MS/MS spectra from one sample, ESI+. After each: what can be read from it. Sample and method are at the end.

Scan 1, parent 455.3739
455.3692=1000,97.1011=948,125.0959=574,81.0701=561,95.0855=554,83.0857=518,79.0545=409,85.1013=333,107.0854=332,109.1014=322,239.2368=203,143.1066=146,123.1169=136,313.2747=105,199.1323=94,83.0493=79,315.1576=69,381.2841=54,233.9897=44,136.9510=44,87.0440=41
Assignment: Not annotated. Retention 7.8 min.

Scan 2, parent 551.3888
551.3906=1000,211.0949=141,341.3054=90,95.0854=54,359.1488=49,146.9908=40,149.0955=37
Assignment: No confident match or formula. Retention 8.1 min.

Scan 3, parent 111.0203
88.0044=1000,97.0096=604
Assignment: No confident match or formula. Retention 9.6 min.

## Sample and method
Species named by the depositors: Homo sapiens
Instrument: Q Exactive
Study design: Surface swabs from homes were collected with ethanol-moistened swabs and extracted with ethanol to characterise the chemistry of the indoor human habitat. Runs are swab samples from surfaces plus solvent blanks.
Extract: ethanol
Setting: house
Material: surface swab
Data set: Homechem LCMS data
MassIVE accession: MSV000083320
